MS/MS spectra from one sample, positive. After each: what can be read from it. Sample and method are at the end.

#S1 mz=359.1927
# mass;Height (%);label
68.0495;6;C4H6N+
86.0601;71;C4H8NO+
86.0964;17;C5H12N+
132.0656;3;
143.1180;17;C7H15N2O+
164.1072;5;C10H14NO+
182.1178;2;
189.0870;100;C7H13N2O4+
200.1283;11;C10H18NO3+
Annotation?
C15H27N4O6+; most likely C15H26N4O6 as [M+H]+. No structure assigned. Class: Carboxylic acids and derivatives. It comes off at 1.8 min.
Candidates for C15H26N4O6 [M+H]+, with the chance of each: CC(C)CC(NC(=O)CN)C(=O)N1CC(O)CC1C(=O)NCC(=O)O (in silico) 10% | CCC(C)C(NC(=O)CN)C(=O)N1CC(O)CC1C(=O)NCC(=O)O (in silico) 4% | not listed 86%

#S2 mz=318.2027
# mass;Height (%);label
69.0696;7;C5H9+
70.0649;3;
72.0805;40;C4H10N+
86.0961;100;C5H12N+
97.0645;3;
132.1017;3;
185.1649;24;C10H21N2O+
205.1186;3;
213.1602;3;
Best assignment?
C14H28N3O5+; most likely C14H27N3O5 as [M+H]+. No structure assigned. Class: Polypeptides. It comes off at 1.7 min.
Candidates for C14H27N3O5 [M+H]+, with the chance of each: Val-Ile-Ser, CCC(C)C(NC(=O)C(N)C(C)C)C(=O)NC(CO)C(=O)O 13% | Val-Leu-Ser, CC(C)CC(NC(=O)C(N)C(C)C)C(=O)NC(CO)C(=O)O 6% | Ile-Val-Ser, CCC(C)C(N)C(=O)NC(C(=O)NC(CO)C(=O)O)C(C)C 6% | Leu-Val-Ser, CC(C)CC(N)C(=O)NC(C(=O)NC(CO)C(=O)O)C(C)C 3% | not listed 72%

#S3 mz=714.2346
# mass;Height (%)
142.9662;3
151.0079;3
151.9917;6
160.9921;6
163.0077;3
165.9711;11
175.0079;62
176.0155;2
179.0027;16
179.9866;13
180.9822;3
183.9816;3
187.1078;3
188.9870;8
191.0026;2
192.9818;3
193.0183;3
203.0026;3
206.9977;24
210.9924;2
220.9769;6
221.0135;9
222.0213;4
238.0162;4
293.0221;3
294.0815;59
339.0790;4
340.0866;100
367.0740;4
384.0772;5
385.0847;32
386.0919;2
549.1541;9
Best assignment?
No annotation. It comes off at 1.8 min.

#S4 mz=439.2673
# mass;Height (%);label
70.0649;11;C4H8N+
86.0961;32;C5H12N+
110.0710;90;C5H8N3+
132.0657;2;
138.0661;3;
156.0772;3;
166.0610;2;
167.0932;2;
195.0876;17;C8H11N4O2+
199.1807;8;C11H23N2O+
213.0745;2;
213.0984;100;C8H13N4O3+
234.1245;2;
251.1511;4;C12H19N4O2+
278.1122;9;
308.1716;2;
326.1817;3;
348.1421;3;
364.2350;4;C18H30N5O3+
375.1652;13;
439.2640;4;C20H35N6O5+ (precursor)
Identity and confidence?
C20H35N6O5+; most likely C20H34N6O5 as [M+H]+. No structure assigned. Class: Polypeptides. It comes off at 1.6 min.
Candidates for C20H34N6O5 [M+H]+, with the chance of each: CCC(C)C(N)C(=O)NC(C(=O)NC(Cc1cnc[nH]1)C(=O)NCC(=O)O)C(C)CC (in silico) 4% | CCC(C)C(NC(=O)C(N)CC(C)C)C(=O)NC(Cc1cnc[nH]1)C(=O)NCC(=O)O (in silico) 3% | CC(C)CC(N)C(=O)NC(CC(C)C)C(=O)NC(Cc1cnc[nH]1)C(=O)NCC(=O)O (in silico) 3% | CCC(C)C(N)C(=O)NC(CC(C)C)C(=O)NC(Cc1cnc[nH]1)C(=O)NCC(=O)O (in silico) 3% | not listed 87%

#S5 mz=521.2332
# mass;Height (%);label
70.0653;3;C4H8N+
81.0335;4;C5H5O+
86.0600;13;C4H8NO+
86.0962;4;C5H12N+
101.0709;6;C4H9N2O+
115.0865;5;C5H11N2O+
164.1071;40;C10H14NO+
171.0764;11;C7H11N2O3+
182.1180;6;C10H16NO2+
186.1237;4;C8H16N3O2+
200.1282;61;C10H18NO3+
218.1389;20;C10H20NO4+
223.0735;4;
242.1141;8;C10H16N3O4+
258.1091;4;
266.1114;11;C10H17N3NaO4+
276.1198;20;
277.1550;42;C15H21N2O3+
295.1650;6;
305.1503;10;
307.1373;7;
309.1166;5;
335.1330;4;C13H20N4NaO5+
341.1709;4;
353.1429;11;
354.1288;4;
356.1919;7;
362.1725;4;
389.2010;6;C14H30N4NaO7+
406.1703;17;C16H25N5NaO6+
450.1957;59;C18H29N5NaO7+
467.2134;37;C21H31N4O8+
477.2041;6;
485.2224;7;
503.2524;5;
521.2323;100;C21H34N6NaO8+ (precursor)
Best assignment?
C21H34N6NaO8+; most likely C21H34N6O8 as [M+Na]+. No structure assigned. Class: Polypeptides. Another ion of the same compound would help confirm this. It comes off at 1.7 min.

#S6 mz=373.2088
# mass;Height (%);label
70.0651;100;C4H8N+
72.0808;13;C4H10N+
86.0965;3;
127.0867;20;C6H11N2O+
129.1024;2;
132.0657;3;
155.0816;6;C7H11N2O2+
183.1496;2;
187.0716;3;
199.1080;5;C9H15N2O3+
217.1186;51;C9H17N2O4+
256.1295;11;C11H18N3O4+
274.1402;7;C11H20N3O5+
What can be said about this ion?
C16H29N4O6+; most likely C16H28N4O6 as [M+H]+. No structure assigned. It comes off at 1.7 min.
Candidates for C16H28N4O6 [M+H]+, with the chance of each: CC(C)C(N)C(=O)NCC(=O)N1CCCC1C(=O)NC(C(=O)O)C(C)O (in silico) 16% | not listed 84%

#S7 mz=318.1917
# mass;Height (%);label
61.0282;5;C2H5O2+
69.0332;7;C4H5O+
69.0696;10;C5H9+
70.0649;4;C4H8N+
75.0550;5;
79.0539;5;C6H7+
81.0696;7;C6H9+
85.0281;6;C4H5O2+
86.0961;100;C5H12N+
87.0995;4;
88.0390;4;C3H6NO2+
95.0489;5;C6H7O+
95.0853;8;C7H11+
97.0282;5;C5H5O2+
97.0645;59;C6H9O+
98.0962;5;C6H12N+
109.0645;40;C7H9O+
114.0548;5;C5H8NO2+
115.0388;5;C5H7O3+
123.0803;6;C8H11O+
126.0547;6;C6H8NO2+
128.1068;14;C7H14NO+
132.1017;45;C6H14NO2+
143.1178;11;
144.1212;10;
151.0753;6;C9H11O2+
169.0860;4;C9H13O3+
174.1126;5;C8H16NO3+
182.1176;5;C10H16NO2+
182.1540;4;
192.1020;5;
200.1283;16;C10H18NO3+
228.1233;6;C11H18NO4+
228.1600;7;C12H22NO3+
246.1342;8;C11H20NO5+
272.1864;4;C14H26NO4+
Annotation?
C15H28NO6+; most likely C15H27NO6 as [M+H]+. No structure assigned. Class: Carboxylic acids and derivatives. It comes off at 1.8 min.

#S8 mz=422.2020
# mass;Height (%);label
70.0649;6;C4H8N+
72.0806;1;
86.0962;2;C5H12N+
96.0442;1;
110.0712;1;
150.0549;1;
151.0501;2;C7H7N2O2+
159.0224;1;
164.1069;2;C10H14NO+
197.0894;6;C7H14N2NaO3+
200.1276;3;C10H18NO3+
209.0900;1;
220.1063;1;
221.1286;2;
235.0825;1;
237.0878;1;
249.1239;1;
255.0971;3;C11H15N2O5+
255.1450;1;
265.1543;1;
266.1110;11;C10H17N3NaO4+
275.1482;3;
292.1043;1;
294.1427;31;C12H21N3NaO4+
294.1815;1;
303.1804;1;
319.1739;39;C14H24N4NaO3+
323.1327;5;C12H20N4NaO5+
330.0762;1;
333.1173;1;
347.1687;5;C15H24N4NaO4+
365.1792;34;C15H26N4NaO5+
368.1815;2;C17H26N3O6+
422.2012;100;C17H29N5NaO6+ (precursor)
Best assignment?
C17H29N5NaO6+; most likely C17H29N5O6 as [M+Na]+. No structure assigned. Class: Polypeptides. It comes off at 1.7 min.
Candidates for C17H29N5O6 [M+Na]+, with the chance of each: CC(NC(=O)C1CCCN1C(=O)CNC(=O)C(N)C(C)C)C(=O)NCC(=O)O (in silico) 21% | not listed 79%

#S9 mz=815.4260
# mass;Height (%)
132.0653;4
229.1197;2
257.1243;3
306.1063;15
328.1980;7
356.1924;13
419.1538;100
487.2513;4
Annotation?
Unknown. It comes off at 1.7 min.

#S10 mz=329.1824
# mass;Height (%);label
70.0651;94;C4H8N+
72.0808;19;C4H10N+
127.0866;100;C6H11N2O+
155.0815;38;C7H11N2O2+
169.1337;7;C9H17N2O+
175.1079;2;
226.1553;3;
254.1502;3;
Identity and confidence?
C14H25N4O5+; most likely C14H24N4O5 as [M+H]+. No structure assigned. It comes off at 1.6 min.
Candidates for C14H24N4O5 [M+H]+, with the chance of each: CC(C)C(NC(=O)C1CCCN1C(=O)CN)C(=O)NCC(=O)O (in silico) 20% | not listed 80%

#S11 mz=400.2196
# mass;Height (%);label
70.0651;100;C4H8N+
72.0807;8;C4H10N+
115.0865;4;C5H11N2O+
127.0866;23;C6H11N2O+
141.1022;20;C7H13N2O+
147.0764;3;
155.0815;16;C7H11N2O2+
157.0972;2;
169.0973;22;C8H13N2O2+
198.1237;3;
226.1189;9;C10H16N3O3+
244.1293;55;C10H18N3O4+
254.1501;4;C12H20N3O3+
297.1925;6;C14H25N4O3+
301.1510;15;C12H21N4O5+
325.1872;4;C15H25N4O4+
400.2195;2;C17H30N5O6+ (precursor)
Best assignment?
C17H30N5O6+; most likely C17H29N5O6 as [M+H]+. No structure assigned. Class: Polypeptides. It comes off at 1.7 min.
Candidates for C17H29N5O6 [M+H]+, with the chance of each: CC(NC(=O)C1CCCN1C(=O)CNC(=O)C(N)C(C)C)C(=O)NCC(=O)O (in silico) 20% | not listed 80%

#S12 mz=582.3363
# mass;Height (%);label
112.0865;3;C5H10N3+
115.0862;7;C5H11N2O+
116.0701;3;C5H10NO2+
127.0863;48;C6H11N2O+
136.0752;5;C8H10NO+
140.0814;4;C6H10N3O+
152.0815;6;C7H10N3O+
155.0811;26;C7H11N2O2+
157.1083;3;C6H13N4O+
158.0923;6;C6H12N3O2+
169.1332;5;C9H17N2O+
175.1187;7;C6H15N4O2+
212.1393;9;C10H18N3O2+
213.1232;4;C10H17N2O3+
215.1139;13;C8H15N4O3+
226.1552;2;C11H20N3O2+
229.1192;3;
235.1441;5;C13H19N2O2+
236.1390;8;C12H18N3O2+
239.1019;3;C11H15N2O4+
251.1499;3;
254.1496;4;C12H20N3O3+
255.1450;26;C11H19N4O3+
263.1393;2;C14H19N2O3+
269.1610;6;C12H21N4O3+
272.1720;6;C11H22N5O3+
287.1704;2;
294.1561;4;C13H20N5O3+
295.1401;5;C13H19N4O4+
311.1732;5;C15H19N8+
312.1245;2;C19H14N5+
312.1666;49;C13H22N5O4+
329.1931;6;C13H25N6O4+
369.1878;9;C15H25N6O5+
565.3100;6;C25H41N8O7+
582.3359;100;C25H44N9O7+ (precursor)
What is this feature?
C25H44N9O7+; most likely C25H43N9O7 as [M+H]+. No structure assigned. Class: Polypeptides. It comes off at 1.7 min.

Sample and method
Organism: Burkholderia
Mass spectrometer: Orbitrap ID-X
Medium: 2S4G
Extract: butanol
Method: Orbitrap ID-X LC-MS/MS
Study: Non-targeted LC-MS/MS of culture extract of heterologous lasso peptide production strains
